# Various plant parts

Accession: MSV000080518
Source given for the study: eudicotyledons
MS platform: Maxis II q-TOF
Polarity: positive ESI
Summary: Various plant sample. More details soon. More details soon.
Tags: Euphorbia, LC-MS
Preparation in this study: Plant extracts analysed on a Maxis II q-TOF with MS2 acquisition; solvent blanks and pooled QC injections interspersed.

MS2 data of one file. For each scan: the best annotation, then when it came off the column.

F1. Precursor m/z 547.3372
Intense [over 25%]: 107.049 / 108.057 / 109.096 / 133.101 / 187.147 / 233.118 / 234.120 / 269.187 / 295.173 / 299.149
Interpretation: Composition C30H47N2O7+; not identified further. Another ion of the same compound would help confirm this. Confidence 0.94. Elutes at 8.58 min.

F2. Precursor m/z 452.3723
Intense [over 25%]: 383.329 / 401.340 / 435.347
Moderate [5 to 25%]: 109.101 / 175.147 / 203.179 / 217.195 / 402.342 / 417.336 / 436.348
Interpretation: Assigned ions: 435.347 C27H47O4+, 417.336 C27H45O3+, 217.195 C16H25+, 203.179 C15H23+. Likely formula C27H46O4 ([M+NH4]+, ion C27H50NO4+). Confidence 0.97. Elutes at 7.40 min.

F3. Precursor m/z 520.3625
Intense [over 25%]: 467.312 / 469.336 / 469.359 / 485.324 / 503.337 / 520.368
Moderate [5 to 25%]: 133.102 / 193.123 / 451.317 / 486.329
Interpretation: Fragments: 503.337 C30H47O6+, 485.324 C30H45O5+, 467.312 C30H43O4+. Best ion formula, uncertain: C30H50NO6+. Confidence 0.57. Elutes at 6.83 min.

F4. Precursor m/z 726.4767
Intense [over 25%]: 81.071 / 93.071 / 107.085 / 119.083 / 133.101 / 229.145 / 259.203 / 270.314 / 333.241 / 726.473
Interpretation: Peaks explained: 270.314 C18H40N+, 259.203 C18H27O+. Composition C39H68NO11+; not identified further. Confidence 0.97. Elutes at 9.22 min.

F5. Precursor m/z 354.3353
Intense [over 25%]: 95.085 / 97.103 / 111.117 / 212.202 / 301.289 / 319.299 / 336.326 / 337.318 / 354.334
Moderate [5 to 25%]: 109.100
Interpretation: Composition C22H44NO2+; not identified further. Confidence 1.00. Elutes at 10.88 min.

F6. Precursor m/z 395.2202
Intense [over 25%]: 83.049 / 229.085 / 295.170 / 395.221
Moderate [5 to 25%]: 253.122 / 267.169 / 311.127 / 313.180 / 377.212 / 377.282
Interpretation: Assigned ions: 377.212 C25H29O3+, 295.170 C20H23O2+, 229.085 C14H13O3+, 83.049 C5H7O+. Composition C25H31O4+; not identified further. Confidence 1.00. Elutes at 7.83 min.

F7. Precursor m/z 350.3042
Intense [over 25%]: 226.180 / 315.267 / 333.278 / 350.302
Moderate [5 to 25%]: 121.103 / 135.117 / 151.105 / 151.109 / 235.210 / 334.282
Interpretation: Composition C22H40NO2+; not identified further. Confidence 0.99. Elutes at 8.36 min.

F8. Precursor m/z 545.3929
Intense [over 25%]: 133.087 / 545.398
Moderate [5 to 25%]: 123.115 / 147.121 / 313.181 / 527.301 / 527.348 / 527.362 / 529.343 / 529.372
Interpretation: Composition C32H53N2O5+; not identified further. Another ion of the same compound would help confirm this. Confidence 0.96. Elutes at 7.69 min.

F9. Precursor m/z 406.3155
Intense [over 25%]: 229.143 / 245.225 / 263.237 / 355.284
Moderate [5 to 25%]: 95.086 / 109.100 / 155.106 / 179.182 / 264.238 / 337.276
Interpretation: Fragments: 263.237 C18H31O+, 245.225 C18H29+. Likely formula C21H40O6 ([M+NH4]+, ion C21H44NO6+). Confidence 0.98. Elutes at 6.40 min.

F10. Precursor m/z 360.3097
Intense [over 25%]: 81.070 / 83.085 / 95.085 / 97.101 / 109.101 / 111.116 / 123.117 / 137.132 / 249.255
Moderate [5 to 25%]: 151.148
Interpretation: Likely formula C20H38O4 ([M+NH4]+, ion C20H42NO4+). Likely class: Fatty Acyls. Confidence 0.98. Elutes at 10.88 min.

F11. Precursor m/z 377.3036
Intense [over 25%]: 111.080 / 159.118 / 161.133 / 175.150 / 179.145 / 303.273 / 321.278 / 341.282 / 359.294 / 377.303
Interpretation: Composition C24H41O3+; not identified further. Confidence 1.00. Elutes at 7.05 min.

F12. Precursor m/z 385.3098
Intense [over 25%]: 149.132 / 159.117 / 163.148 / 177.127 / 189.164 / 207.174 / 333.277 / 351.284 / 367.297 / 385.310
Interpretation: Peaks explained: 367.297 C26H39O+, 333.277 C22H37O2+, 207.174 C14H23O+, 177.127 C12H17O+. Composition C26H41O2+; not identified further. Confidence 0.97. Elutes at 9.13 min.

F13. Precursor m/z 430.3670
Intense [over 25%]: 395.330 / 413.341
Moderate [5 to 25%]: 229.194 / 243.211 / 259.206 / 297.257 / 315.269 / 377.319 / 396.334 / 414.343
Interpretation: Composition C28H48NO2+; not identified further. Confidence 0.98. Elutes at 10.85 min.

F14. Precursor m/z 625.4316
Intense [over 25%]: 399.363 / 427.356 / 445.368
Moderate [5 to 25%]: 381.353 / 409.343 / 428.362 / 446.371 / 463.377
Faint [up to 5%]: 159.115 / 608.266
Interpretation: Fragments: 445.368 C29H49O3+, 427.356 C29H47O2+. Likely formula C35H60O9 ([M+H]+, ion C35H61O9+). Confidence 0.93. Elutes at 9.55 min.

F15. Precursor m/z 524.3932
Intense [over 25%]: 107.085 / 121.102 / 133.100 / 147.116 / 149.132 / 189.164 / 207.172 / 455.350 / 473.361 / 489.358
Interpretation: Fragments: 207.172 C14H23O+, 189.164 C14H21+. Likely formula C30H50O6 ([M+NH4]+, ion C30H54NO6+). Confidence 0.94. Elutes at 6.81 min.

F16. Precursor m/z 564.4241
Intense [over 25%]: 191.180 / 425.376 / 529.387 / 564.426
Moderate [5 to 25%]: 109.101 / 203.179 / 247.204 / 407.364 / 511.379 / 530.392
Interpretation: Likely formula C33H54O6 ([M+NH4]+, ion C33H58NO6+). Confidence 0.98. Elutes at 10.75 min.

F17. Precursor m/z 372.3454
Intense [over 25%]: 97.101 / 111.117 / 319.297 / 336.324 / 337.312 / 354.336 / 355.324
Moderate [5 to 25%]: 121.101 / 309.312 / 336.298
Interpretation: Likely formula C22H45NO3 ([M+H]+, ion C22H46NO3+). Confidence 0.85. Elutes at 7.16 min.

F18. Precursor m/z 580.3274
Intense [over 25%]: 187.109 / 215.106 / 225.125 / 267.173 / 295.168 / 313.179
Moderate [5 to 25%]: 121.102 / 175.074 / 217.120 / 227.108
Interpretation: Peaks explained: 313.179 C20H25O3+, 215.106 C14H15O2+. Likely formula C34H42O7 ([M+NH4]+, ion C34H46NO7+). Likely class: Prenol lipids. Confidence 0.93. Elutes at 8.38 min.

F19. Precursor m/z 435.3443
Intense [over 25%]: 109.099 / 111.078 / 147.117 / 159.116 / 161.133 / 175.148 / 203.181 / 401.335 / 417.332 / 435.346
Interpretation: Composition C27H47O4+; not identified further. Confidence 1.00. Elutes at 6.65 min.

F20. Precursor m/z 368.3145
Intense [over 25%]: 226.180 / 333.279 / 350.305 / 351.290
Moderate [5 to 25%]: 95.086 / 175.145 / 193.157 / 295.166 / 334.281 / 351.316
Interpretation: Main product ions: 350.305 C22H40NO2+, 333.279 C22H37O2+, 226.180 C13H24NO2+. Likely formula C22H41NO3 ([M+H]+, ion C22H42NO3+). Confidence 0.73. Elutes at 8.61 min.

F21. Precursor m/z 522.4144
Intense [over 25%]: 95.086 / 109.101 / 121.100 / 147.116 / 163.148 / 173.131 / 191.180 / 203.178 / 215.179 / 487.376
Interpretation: Likely formula C31H52O5 ([M+NH4]+, ion C31H56NO5+). Confidence 0.98. Elutes at 10.46 min.

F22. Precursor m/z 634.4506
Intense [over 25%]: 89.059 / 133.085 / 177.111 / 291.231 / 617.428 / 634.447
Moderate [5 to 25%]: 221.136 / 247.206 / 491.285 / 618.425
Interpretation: Formula C33H60O10, ion [M+NH4]+. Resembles Nonoxynol-9 (CCCCCCCCCc1ccc(OCCOCCOCCOCCOCCOCCOCCOCCOCCO)cc1) but not peak for peak; possibly an isomer. Compound class: Phenol ethers. Elutes at 7.90 min.

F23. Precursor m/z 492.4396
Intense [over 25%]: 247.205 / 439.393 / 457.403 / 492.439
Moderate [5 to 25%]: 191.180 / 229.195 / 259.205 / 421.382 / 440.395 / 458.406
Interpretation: Likely formula C31H54O3 ([M+NH4]+, ion C31H58NO3+). Confidence 0.86. Elutes at 10.71 min.

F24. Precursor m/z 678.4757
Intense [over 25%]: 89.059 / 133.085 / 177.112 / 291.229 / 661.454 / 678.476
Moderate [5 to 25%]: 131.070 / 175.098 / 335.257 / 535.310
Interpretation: Peaks explained: 661.454 C35H65O11+, 291.229 C19H31O2+, 177.112 C8H17O4+, 175.098 C8H15O4+, 131.070 C6H11O3+, 89.059 C4H9O2+. Likely formula C35H64O11 ([M+NH4]+, ion C35H68NO11+). Confidence 0.76. Elutes at 7.92 min.
Candidates for C35H64O11 [M+NH4]+, with the chance of each: CCCCCCCCCc1ccc(OCCOCCOCCOCCOCCOCCOCCOCCOCCOCCO)cc1 (0.27) | CCCCCCC(C)(C)c1ccc(OCCOCCOCCOCCOCCOCCOCCOCCOCCOCCO)cc1 (0.16) | CC(C)CC(C)CC(C)c1ccc(OCCOCCOCCOCCOCCOCCOCCOCCOCCOCCO)cc1 (0.04) | something else (0.53)

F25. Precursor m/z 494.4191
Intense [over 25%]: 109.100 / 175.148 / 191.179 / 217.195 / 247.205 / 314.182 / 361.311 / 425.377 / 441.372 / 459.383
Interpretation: Likely formula C30H52O4 ([M+NH4]+, ion C30H56NO4+). Likely class: Prenol lipids. Confidence 0.96. Elutes at 7.83 min.

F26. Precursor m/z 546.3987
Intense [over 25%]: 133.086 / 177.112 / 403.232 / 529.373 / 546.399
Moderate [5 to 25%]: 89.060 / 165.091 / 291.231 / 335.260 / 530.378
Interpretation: Main product ions: 529.373 C29H53O8+, 403.232 C20H35O8+, 291.231 C19H31O2+, 165.091 C10H13O2+. Likely formula C29H52O8 ([M+NH4]+, ion C29H56NO8+). Likely class: Benzene and substituted derivatives. Confidence 0.96. Elutes at 8.03 min.
Candidates for C29H52O8 [M+NH4]+, with the chance of each: CCCCCCC(C)(C)c1ccc(OCCOCCOCCOCCOCCOCCOCCO)cc1 (0.20) | CCCCCCCCCc1ccc(OCCOCCOCCOCCOCCOCCOCCO)cc1 (0.15) | CCC(C)CCC(CC)c1ccc(OCCOCCOCCOCCOCCOCCOCCO)cc1 (0.05) | CC(C)CCCCCCc1ccc(OCCOCCOCCOCCOCCOCCOCCO)cc1 (0.04) | something else (0.56)

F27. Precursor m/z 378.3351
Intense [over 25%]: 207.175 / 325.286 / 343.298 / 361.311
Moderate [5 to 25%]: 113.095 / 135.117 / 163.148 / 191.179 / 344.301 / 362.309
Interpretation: Peaks explained: 361.311 C24H41O2+, 343.298 C24H39O+, 325.286 C24H37+. Likely formula C24H40O2 ([M+NH4]+, ion C24H44NO2+). Likely class: Steroids and steroid derivatives. Confidence 0.97. Elutes at 7.73 min.
Candidates for C24H40O2 [M+NH4]+, with the chance of each: Aglaiabbreviatin C, CC(=O)C1CCC2(C)C1CCC1C3(C)CCC(O)C(C)(C)C3CCC12C (0.14) | something else (0.86)

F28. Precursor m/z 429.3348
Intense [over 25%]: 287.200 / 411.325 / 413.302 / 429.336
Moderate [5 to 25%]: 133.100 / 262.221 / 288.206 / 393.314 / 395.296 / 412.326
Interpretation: Fragment formulas: 413.302 C27H41O3+, 411.325 C28H43O2+, 395.296 C27H39O2+, 287.200 C19H27O2+. Composition C28H45O3+; not identified further. Confidence 0.91. Elutes at 9.07 min.

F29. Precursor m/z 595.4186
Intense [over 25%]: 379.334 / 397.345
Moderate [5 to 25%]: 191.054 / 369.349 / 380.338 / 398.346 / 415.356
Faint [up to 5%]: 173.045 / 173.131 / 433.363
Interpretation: Likely formula C34H58O8 ([M+H]+, ion C34H59O8+). Likely class: Steroids and steroid derivatives. Confidence 0.94. Elutes at 10.21 min.

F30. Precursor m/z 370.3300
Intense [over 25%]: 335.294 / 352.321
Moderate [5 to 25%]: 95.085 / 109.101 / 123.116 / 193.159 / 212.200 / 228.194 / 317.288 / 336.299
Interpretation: Likely formula C22H43NO3 ([M+H]+, ion C22H44NO3+). Confidence 0.83. Elutes at 7.02 min.

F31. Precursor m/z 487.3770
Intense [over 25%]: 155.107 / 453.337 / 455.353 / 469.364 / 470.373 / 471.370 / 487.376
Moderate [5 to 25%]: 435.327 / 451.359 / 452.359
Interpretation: Fragment formulas: 469.364 C31H49O3+, 455.353 C30H47O3+, 453.337 C30H45O3+. Best ion formula, uncertain: C31H51O4+. Confidence 0.81. Elutes at 10.10 min.
